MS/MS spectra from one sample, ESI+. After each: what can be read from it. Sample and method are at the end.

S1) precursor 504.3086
* 62.0605 [50] <C2H8NO+>
* 67.0546 [17] <C5H7+>
* 69.0703 [9] <C5H9+>
* 79.0545 [10] <C6H7+>
* 81.0699 [21] <C6H9+>
* 93.0697 [26] <C7H9+>
* 95.0856 [28] <C7H11+>
* 98.9842 [10] <H4O4P+>
* 105.0701 [12] <C8H9+>
* 107.0854 [9] <C8H11+>
* 109.1013 [9] <C8H13+>
* 119.0856 [6] <C9H11+>
* 121.1011 [11] <C9H13+>
* 155.0099 [5] <C3H8O5P+>
* 289.2523 [9] <C20H33O+>
* 332.2957 [14] <C22H38NO+ loss of C3H9O6P>
* 363.2893 [100] <C23H39O3+ loss of C2H8NO4P>
* 364.2937 [11]
-> [M+H]+ of LPE 20:3, C25H46NO7P (rule-based lipid annotation). It comes off at 6.2 min.

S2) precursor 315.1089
* 116.9469 [2]
* 144.9689 [2]
* 145.0250 [2]
* 159.0919 [32] <C10H11N2+ loss of C5H4N2O4>
* 184.0874 [32] <C11H10N3+ loss of C4H5NO4>
* 214.0980 [8] <C12H12N3O+ loss of C3H3NO3>
* 216.1138 [9] <C12H14N3O+ loss of C3HNO3>
* 258.0873 [53] <C13H12N3O3+ loss of C2H3NO>
* 272.1030 [8] <C14H14N3O3+ loss of HNCO>
* 283.0825 [38] <C14H11N4O3+ loss of CH4O>
* 315.1087 [100] <precursor>
-> C15H15N4O4+; most likely C15H14N4O4 as [M+H]+. No structure assigned. Likely class: Pteridines and derivatives. It comes off at 3.1 min.

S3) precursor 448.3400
* 60.0813 [14] <C3H10N+>
* 67.0546 [10] <C5H7+>
* 81.0698 [9] <C6H9+>
* 82.8698 [6]
* 85.0286 [100] <C4H5O2+>
* 109.1015 [7] <C8H13+>
* 121.1011 [7] <C9H13+>
* 212.0500 [8]
* 281.7118 [8]
* 333.3227 [7]
* 382.0063 [7]
* 424.7214 [8]
* 448.3445 [61] <precursor>
-> Ion formula C27H46NO4+; adduct and structure open. Likely class: Fatty Acyls. It comes off at 6.2 min.

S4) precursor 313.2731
* 57.0340 [4] <C3H5O+>
* 57.0705 [29] <C4H9+>
* 61.9831 [3]
* 67.0546 [4] <C5H7+>
* 68.8808 [3]
* 69.0701 [6] <C5H9+>
* 71.0857 [23] <C5H11+>
* 81.0701 [6] <C6H9+>
* 83.0859 [4] <C6H11+>
* 85.1012 [17] <C6H13+>
* 95.0856 [15] <C7H11+>
* 97.1012 [3] <C7H13+>
* 109.1010 [4] <C8H13+>
* 218.8692 [5]
* 248.9001 [4]
* 313.2732 [100] <precursor>
-> Ion formula C19H37O3+; adduct and structure open. Likely class: Glycerolipids. Possibly formed in the source. It comes off at 6.1 min.

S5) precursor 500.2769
* 62.0605 [100] <C2H8NO+>
* 67.0546 [28] <C5H7+>
* 79.0545 [32] <C6H7+>
* 81.0701 [22] <C6H9+>
* 91.0543 [27] <C7H7+>
* 93.0699 [32] <C7H9+>
* 95.0857 [21] <C7H11+>
* 98.9840 [20] <H4O4P+>
* 105.0698 [26] <C8H9+>
* 107.0856 [15] <C8H11+>
* 117.0700 [21] <C9H9+>
* 119.0854 [18] <C9H11+>
* 131.0857 [22] <C10H11+>
* 133.1011 [12] <C10H13+>
* 145.1012 [19] <C11H13+>
* 173.1325 [11] <C13H17+>
* 328.2652 [12]
* 359.2586 [77] <C23H35O3+ loss of C2H8NO4P>
-> lysophosphatidylethanolamine; LPE 20:5; C25H42NO7P; [M+H]+. It comes off at 5.7 min.

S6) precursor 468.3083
* 60.0812 [5] <C3H10N+>
* 86.0966 [19] <C5H12N+>
* 104.1070 [87] <C5H14NO+>
* 105.1106 [2]
* 124.9998 [7] <C2H6O4P+>
* 184.0735 [100] <C5H15NO4P+>
* 185.0771 [2]
* 285.2431 [3]
* 450.2984 [6] <C22H45NO6P+ loss of H2O>
* 468.3088 [11] <precursor>
-> lysophosphatidylcholine; LPC 14:0; C22H46NO7P; [M+H]+. It comes off at 5.7 min.

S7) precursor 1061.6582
* 70.0655 [6] <C4H8N+>
* 72.0812 [5] <C4H10N+>
* 84.0445 [1]
* 84.0809 [4]
* 86.0965 [21] <C5H12N+>
* 104.1071 [100] <C5H14NO+>
* 105.1103 [1]
* 110.0710 [2]
* 120.0810 [2]
* 129.1021 [2]
* 146.9819 [13] <C2H5NaO4P+>
* 337.2729 [2]
* 483.2494 [28]
* 484.2530 [1]
* 542.3219 [21]
* 543.3276 [1]
-> Ion formula C52H100N2NaO14P2+; adduct and structure open. Likely class: Glycerophospholipids. It comes off at 6.1 min.

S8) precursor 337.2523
* 51.0652 [2]
* 73.8841 [2]
* 85.0649 [6] <C5H9O+>
* 157.1016 [5] <C12H13+ loss of C12H20O>
* 178.0997 [3]
* 183.1170 [11] <C14H15+ loss of C10H18O>
* 196.8744 [4]
* 199.1488 [4]
* 209.1325 [100] <C16H17+ loss of C8H16O>
* 210.1371 [3]
* 223.1482 [3]
* 227.1436 [41] <C16H19O+ loss of C8H14>
* 293.2256 [5] <C22H29+ loss of C2H4O>
* 319.2426 [41] <C24H31+ loss of H2O>
* 331.3862 [3]
* 337.2517 [62] <precursor>
-> Tentative composition C24H33O+. It comes off at 4.2 min.

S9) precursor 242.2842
* 54.0421 [1]
* 57.0704 [39] <C4H9+ loss of C12H27N>
* 71.0859 [31] <C5H11+ loss of C11H25N>
* 85.1013 [19] <C6H13+ loss of C10H23N>
* 109.0372 [2]
* 175.8971 [2]
* 208.8836 [11]
* 209.8840 [2]
* 216.8526 [2]
* 219.0163 [2]
* 231.8995 [4]
* 236.8785 [3]
* 242.2844 [100] <precursor>
-> Ion formula C16H36N+; adduct and structure open. It comes off at 6.2 min.

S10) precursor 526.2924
* 55.0548 [6] <C4H7+>
* 57.0340 [7] <C3H5O+>
* 67.0546 [32] <C5H7+>
* 79.0544 [27] <C6H7+>
* 81.0701 [21] <C6H9+>
* 91.0542 [29] <C7H7+>
* 93.0699 [30] <C7H9+>
* 95.0855 [18] <C7H11+>
* 105.0699 [20] <C8H9+>
* 107.0855 [14] <C8H11+>
* 117.0699 [12] <C9H9+>
* 119.0856 [17] <C9H11+>
* 121.1012 [8] <C9H13+>
* 131.0855 [16] <C10H11+>
* 133.1012 [11] <C10H13+>
* 145.1011 [10] <C11H13+>
* 385.2740 [100] <C25H37O3+ loss of C2H8NO4P>
* 386.2774 [13]
-> Lipid: LPE 22:6 (C27H44NO7P, [M+H]+). It comes off at 5.9 min.

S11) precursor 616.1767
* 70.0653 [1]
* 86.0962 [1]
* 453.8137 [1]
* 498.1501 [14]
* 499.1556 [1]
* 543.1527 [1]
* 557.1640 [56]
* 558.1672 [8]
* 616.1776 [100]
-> No annotation. It comes off at 5.3 min.

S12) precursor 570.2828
* 57.0340 [8]
* 67.0546 [37]
* 79.0545 [36]
* 81.0701 [28]
* 88.0394 [15]
* 91.0543 [41] <C7H7+>
* 93.0700 [36] <C7H9+>
* 95.0856 [18] <C7H11+>
* 105.0700 [23] <C8H9+>
* 107.0856 [17] <C8H11+>
* 117.0700 [13] <C9H9+>
* 119.0856 [20] <C9H11+>
* 121.1012 [10] <C9H13+>
* 131.0856 [18] <C10H11+>
* 133.1014 [13] <C10H13+>
* 145.1012 [10] <C11H13+>
* 385.2742 [100] <C25H37O3+ loss of C3H8NO6P>
* 386.2776 [11]
-> Level 3: C28H44NO9P | [M+H]+ | LPS 22:6 or isomer. The chain is known only by its carbons and double bonds. It comes off at 5.9 min.

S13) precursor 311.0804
* 65.0389 [2] <C5H5+>
* 68.0498 [7]
* 92.0494 [5] <C6H6N+>
* 108.0444 [41] <C6H6NO+>
* 110.0599 [2] <C6H8NO+>
* 127.0501 [2] <C5H7N2O2+ loss of C7H8N2O2S>
* 154.0612 [4] <C6H8N3O2+ loss of C6H7NO2S>
* 155.0689 [5]
* 156.0114 [71] <C6H6NO2S+ loss of C6H9N3O2>
* 156.0768 [88] <C6H10N3O2+ loss of C6H5NO2S>
* 157.0151 [2]
* 157.0809 [2]
* 173.0584 [4]
* 218.0231 [13] <C6H8N3O4S+ loss of C6H7N>
* 230.0796 [4]
* 236.0335 [4]
* 245.1033 [19] <C12H13N4O2+ loss of H2O2S>
* 311.0805 [100] <precursor>
-> [M+H]+ of Sulfadimethoxine (C12H14N4O4S); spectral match. COc1cc(NS(=O)(=O)c2ccc(N)cc2)nc(OC)n1 The spectrum does not separate it from Sulfadoxine (COc1ncnc(NS(=O)(=O)c2ccc(N)cc2)c1OC). It comes off at 3.6 min.

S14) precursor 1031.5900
* 70.0654 [19] <C4H8N+>
* 72.0811 [7] <C4H10N+>
* 84.0809 [20] <C5H10N+>
* 86.0965 [28] <C5H12N+>
* 110.0712 [5]
* 126.0219 [28] <C2H8NO3S+>
* 129.1021 [26] <C6H13N2O+>
* 199.1474 [4] <C15H19+>
* 209.1327 [16]
* 227.1430 [5] <C16H19O+>
* 227.1802 [5] <C17H23+>
* 319.2427 [20]
* 337.2530 [42]
* 338.2584 [4]
* 462.2664 [100] <C26H40NO4S+>
* 463.2728 [5]
* 480.2796 [16]
* 752.8139 [4]
-> Ion formula C52H91N2O14S2+; adduct and structure open. It comes off at 4.2 min.
Chance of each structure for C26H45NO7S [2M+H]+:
Taurocholic acid, CC(CCC(=O)NCCS(=O)(=O)O)C1CCC2C3C(O)CC4CC(O)CCC4(C)C3CC(O)C12C, p=30%
other, p=70%

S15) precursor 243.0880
* 172.0870 [20] <C10H10N3+ loss of C2HNO2>
* 174.1028 [1]
* 190.0977 [1]
* 198.0661 [3] <C11H8N3O+ loss of CH3NO>
* 200.0820 [4] <C11H10N3O+ loss of HNCO>
* 216.0770 [19] <C11H10N3O2+ loss of HCN>
* 217.0795 [1]
* 218.0931 [1]
* 243.0878 [100] <precursor>
-> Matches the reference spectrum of lumichrome. Formula C12H10N4O2, ion [M+H]+, structure Cc1cc2nc3[nH]c(=O)[nH]c(=O)c3nc2cc1C. It comes off at 3.2 min.

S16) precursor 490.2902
* 57.0704 [1]
* 60.0813 [1]
* 86.0966 [17] <C5H12N+>
* 97.1011 [1]
* 104.1071 [100] <C5H14NO+>
* 105.1104 [2]
* 146.9819 [16] <C2H5NaO4P+>
* 285.2420 [10] <C17H33O3+>
* 431.2172 [43] <C19H37NaO7P+ loss of C3H9N>
* 432.2233 [2]
* 490.2928 [7] <precursor>
-> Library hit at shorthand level: LPC 14:0 | C22H46NO7P | [M+Na]+. It comes off at 5.7 min.

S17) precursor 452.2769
* 55.0548 [2]
* 57.0702 [2]
* 62.0605 [33] <C2H8NO+>
* 67.0544 [3]
* 69.0702 [9] <C5H9+>
* 81.0702 [9] <C6H9+>
* 83.0856 [4] <C6H11+>
* 93.0702 [2]
* 95.0855 [7] <C7H11+>
* 107.0854 [2]
* 121.1009 [5] <C9H13+>
* 135.1166 [5] <C10H15+>
* 155.0105 [8] <C3H8O5P+>
* 237.2227 [3]
* 280.2636 [12] <C18H34NO+ loss of C3H9O6P>
* 311.2578 [100] <C19H35O3+ loss of C2H8NO4P>
* 312.2621 [11]
* 391.2269 [2]
-> LPE 16:1, C21H42NO7P, [M+H]+; lysophosphatidylethanolamine by its class-specific fragments. It comes off at 5.7 min.

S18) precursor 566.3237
* 60.0812 [8] <C3H10N+>
* 79.0545 [2]
* 86.0965 [21] <C5H12N+>
* 104.1070 [100] <C5H14NO+>
* 125.0000 [7]
* 136.0472 [2]
* 184.0734 [92]
* 185.0777 [2]
* 328.9739 [2]
* 548.3129 [3]
* 566.3279 [3] <precursor>
-> Ion formula C28H50NNaO7P+; adduct and structure open. Likely class: Glycerophospholipids. It comes off at 5.8 min.

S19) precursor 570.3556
* 60.0812 [6] <C3H10N+>
* 71.0734 [2]
* 81.0701 [1]
* 86.0966 [22] <C5H12N+>
* 104.1070 [86] <C5H14NO+>
* 105.1104 [2]
* 124.9999 [10] <C2H6O4P+>
* 146.9819 [3]
* 184.0735 [100] <C5H15NO4P+>
* 185.0768 [2]
* 258.1106 [1]
* 552.3446 [3]
* 570.3552 [5] <precursor>
-> Ion formula C30H53NO7P+; adduct and structure open. Likely class: Glycerophospholipids. It comes off at 6.2 min.

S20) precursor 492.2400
* 57.0704 [44] <C4H9+>
* 69.0702 [52] <C5H9+>
* 71.0858 [100] <C5H11+>
* 85.0109 [19] <C4H5S+>
* 105.0005 [60] <C3H5O2S+>
* 111.1169 [24] <C8H15+>
* 113.1326 [18] <C8H17+>
* 116.0166 [25] <C4H6NOS+>
* 129.0659 [23] <C5H9N2O2+>
* 130.0323 [44] <C5H8NOS+>
* 130.0497 [15] <C5H8NO3+>
* 144.0115 [53] <C5H6NO2S+>
* 148.0427 [60] <C5H10NO2S+>
* 216.0328 [76] <C8H10NO4S+>
* 234.0432 [74] <C8H12NO5S+>
* 260.1678 [52] <C13H26NO2S+>
* 363.1953 [45] <C16H31N2O5S+ loss of C5H7NO3>
* 417.2064 [42] <C19H33N2O6S+ loss of C2H5NO2>
-> C21H38N3O8S+; most likely C21H37N3O8S as [M+H]+. No structure assigned. It comes off at 4.3 min.
Chance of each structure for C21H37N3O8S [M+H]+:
CCCCC(CC)COC(=O)CCSCC(NC(=O)CCC(N)C(=O)O)C(=O)NCC(=O)O (in silico), p=13%
CCCCCCCCOC(=O)CCSCC(NC(=O)CCC(N)C(=O)O)C(=O)NCC(=O)O (in silico), p=4%
other, p=83%

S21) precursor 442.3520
* 60.0812 [11] <C3H10N+>
* 81.0703 [8] <C6H9+>
* 82.0208 [6]
* 85.0285 [100] <C4H5O2+>
* 91.9267 [6]
* 110.8835 [5]
* 122.1578 [5]
* 167.9736 [5]
* 275.1754 [6]
* 411.7072 [6]
* 442.3533 [49] <precursor>
-> Level 3: CAR 18:1;O | C25H47NO5 | [M+H]+. It comes off at 6.0 min.

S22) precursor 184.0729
* 60.0812 [10] <C3H10N+ loss of C2H5O4P>
* 71.0734 [2]
* 86.0965 [57] <C5H12N+ loss of H3PO4>
* 87.0999 [1]
* 98.9843 [3] <H4O4P+ loss of C5H11N>
* 104.1068 [1]
* 115.9639 [1]
* 118.9675 [2]
* 124.9999 [41] <C2H6O4P+ loss of C3H9N>
* 184.0735 [100] <precursor>
-> Ion formula C5H15NO4P+; adduct and structure open. It comes off at 6.0 min.

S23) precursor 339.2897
* 55.0547 [27] <C4H7+>
* 57.0339 [22] <C3H5O+>
* 57.0703 [23] <C4H9+>
* 67.0547 [32] <C5H7+>
* 69.0702 [61] <C5H9+>
* 71.0858 [8] <C5H11+>
* 81.0701 [40] <C6H9+>
* 83.0857 [46] <C6H11+>
* 85.1011 [9] <C6H13+>
* 93.0699 [21] <C7H9+>
* 95.0857 [38] <C7H11+>
* 97.1012 [34] <C7H13+>
* 107.0856 [10] <C8H11+>
* 109.1014 [26] <C8H13+>
* 111.1171 [9] <C8H15+>
* 121.1014 [31] <C9H13+>
* 135.1170 [23] <C10H15+>
* 339.2899 [100] <precursor>
-> Ion formula C21H39O3+; adduct and structure open. It comes off at 6.2 min.

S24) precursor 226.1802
* 55.0546 [13] <C4H7+ loss of C9H17NO2>
* 57.0702 [11] <C4H9+ loss of C9H15NO2>
* 67.0545 [12] <C5H7+ loss of C8H17NO2>
* 69.0702 [17] <C5H9+ loss of C8H15NO2>
* 81.0701 [37] <C6H9+ loss of C7H15NO2>
* 83.0857 [36] <C6H11+ loss of C7H13NO2>
* 93.0699 [13] <C7H9+ loss of C6H15NO2>
* 95.0855 [36] <C7H11+ loss of C6H13NO2>
* 97.1011 [24] <C7H13+ loss of C6H11NO2>
* 100.0756 [14] <C5H10NO+ loss of C8H14O>
* 107.0855 [24] <C8H11+ loss of C5H13NO2>
* 111.0803 [14] <C7H11O+ loss of C6H13NO>
* 121.1014 [17] <C9H13+ loss of C4H11NO2>
* 163.1483 [41] <C12H19+ loss of CH5NO2>
* 180.1748 [88] <C12H22N+ loss of CH2O2>
* 181.1590 [12] <C12H21O+ loss of CH3NO>
* 198.1851 [11]
* 226.1804 [100] <precursor>
-> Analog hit: FA 13:1;O2 | [M+H-H2O]+ | delta -0.9840 | +HN -O. That gives C13H24NO2+. Likely change: O replaced by NH (such as acid to amide). The scaffold is a hypothesis. It comes off at 4.4 min.

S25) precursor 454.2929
* 57.0339 [2]
* 57.0704 [11] <C4H9+>
* 62.0605 [25] <C2H8NO+>
* 67.0545 [2]
* 69.0702 [1]
* 71.0858 [11] <C5H11+>
* 81.0702 [4]
* 83.0857 [4]
* 85.1013 [7] <C6H13+>
* 95.0856 [7] <C7H11+>
* 97.1013 [2]
* 109.1013 [4]
* 155.0105 [8] <C3H8O5P+>
* 239.2368 [2]
* 282.2792 [9] <C18H36NO+ loss of C3H9O6P>
* 313.2735 [100] <C19H37O3+ loss of C2H8NO4P>
* 314.2777 [9]
* 393.2416 [4]
-> Fragments are those of a lysophosphatidylethanolamine. Mass fits LPE 16:0, C21H44NO7P, as [M+H]+. It comes off at 6.2 min.

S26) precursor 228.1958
* 55.0547 [17] <C4H7+ loss of C9H19NO2>
* 67.0546 [25] <C5H7+ loss of C8H19NO2>
* 69.0703 [22] <C5H9+ loss of C8H17NO2>
* 81.0701 [44] <C6H9+ loss of C7H17NO2>
* 83.0857 [39] <C6H11+ loss of C7H15NO2>
* 93.0700 [10] <C7H9+ loss of C6H17NO2>
* 95.0856 [100] <C7H11+ loss of C6H15NO2>
* 97.0649 [11] <C6H9O+ loss of C7H17NO>
* 97.1011 [27] <C7H13+ loss of C6H13NO2>
* 109.1012 [57] <C8H13+ loss of C5H13NO2>
* 119.0854 [18] <C9H11+ loss of C4H15NO2>
* 133.1013 [19] <C10H13+ loss of C3H13NO2>
* 147.1169 [11] <C11H15+ loss of C2H11NO2>
* 151.1485 [11] <C11H19+ loss of C2H7NO2>
* 175.1483 [51] <C13H19+ loss of 2 H2O + NH3>
* 193.1586 [16] <C13H21O+ loss of H2O + NH3>
* 210.1855 [34] <C13H24NO+ loss of H2O>
* 228.1978 [14] <precursor>
-> Ion formula C13H26NO2+; adduct and structure open. It comes off at 4.7 min.

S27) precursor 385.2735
* 55.0548 [15] <C4H7+>
* 57.0340 [22] <C3H5O+>
* 67.0546 [100] <C5H7+>
* 69.0702 [17] <C5H9+>
* 79.0545 [92] <C6H7+>
* 81.0701 [61] <C6H9+>
* 91.0543 [96] <C7H7+>
* 93.0700 [92] <C7H9+>
* 95.0856 [47] <C7H11+>
* 105.0700 [47] <C8H9+>
* 107.0856 [34] <C8H11+>
* 117.0700 [34] <C9H9+>
* 119.0857 [42] <C9H11+>
* 129.0699 [15] <C10H9+>
* 131.0857 [39] <C10H11+>
* 133.1012 [22] <C10H13+>
* 145.1013 [21] <C11H13+>
* 385.2738 [49] <precursor>
-> Ion formula C25H37O3+; adduct and structure open. It comes off at 5.9 min.

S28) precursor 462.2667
* 119.0854 [7] <C9H11+>
* 126.0220 [100] <C2H8NO3S+>
* 135.1167 [7] <C10H15+>
* 145.1010 [17] <C11H13+>
* 147.1171 [15] <C11H15+>
* 159.1171 [41] <C12H15+>
* 161.1326 [33] <C12H17+>
* 173.1321 [13] <C13H17+>
* 175.1480 [13] <C13H19+>
* 185.1326 [19] <C14H17+>
* 199.1490 [23] <C15H19+>
* 208.0636 [33] <C7H14NO4S+>
* 209.1324 [12] <C16H17+>
* 213.1629 [23] <C16H21+>
* 223.1493 [10]
* 319.2415 [41] <C24H31+ loss of C2H9NO4S>
* 337.2523 [49] <C24H33O+ loss of C2H7NO3S>
* 462.2669 [60] <precursor>
-> Level 3: related to the [M+H-2H2O]+ ion of taurohyocholic acid, CC(CCC(=O)NCCS(=O)(=O)O)C1CCC2C3C(O)C(O)C4CC(O)CCC4(C)C3CCC12C, with -H2O (-18.0106 Da). Ion formula C26H40NO4S+. The scaffold is a hypothesis. It comes off at 3.8 min.

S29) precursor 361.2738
* 55.0548 [27] <C4H7+>
* 57.0340 [29] <C3H5O+>
* 67.0546 [100] <C5H7+>
* 69.0702 [42] <C5H9+>
* 79.0544 [72] <C6H7+>
* 81.0701 [88] <C6H9+>
* 91.0542 [93] <C7H7+>
* 93.0699 [88] <C7H9+>
* 95.0856 [84] <C7H11+>
* 105.0699 [62] <C8H9+>
* 107.0855 [38] <C8H11+>
* 117.0699 [30] <C9H9+>
* 119.0856 [74] <C9H11+>
* 121.1013 [36] <C9H13+>
* 129.0547 [41] <C6H9O3+>
* 131.0857 [35] <C10H11+>
* 133.1011 [50] <C10H13+>
* 361.2738 [52] <precursor>
-> Ion formula C23H37O3+; adduct and structure open. It comes off at 5.8 min.

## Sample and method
Source: Mus musculus
MS platform: Q Exactive
Study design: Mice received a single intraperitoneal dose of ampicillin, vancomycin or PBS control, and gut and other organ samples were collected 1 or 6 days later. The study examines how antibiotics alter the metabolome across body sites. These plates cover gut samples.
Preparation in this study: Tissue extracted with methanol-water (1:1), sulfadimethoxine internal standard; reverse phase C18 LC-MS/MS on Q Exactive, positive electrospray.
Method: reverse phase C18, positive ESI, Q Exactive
Material: liver
Extract: methanol-water (1:1)
Data set: ABX 3D Mouse Plates 1-16
MassIVE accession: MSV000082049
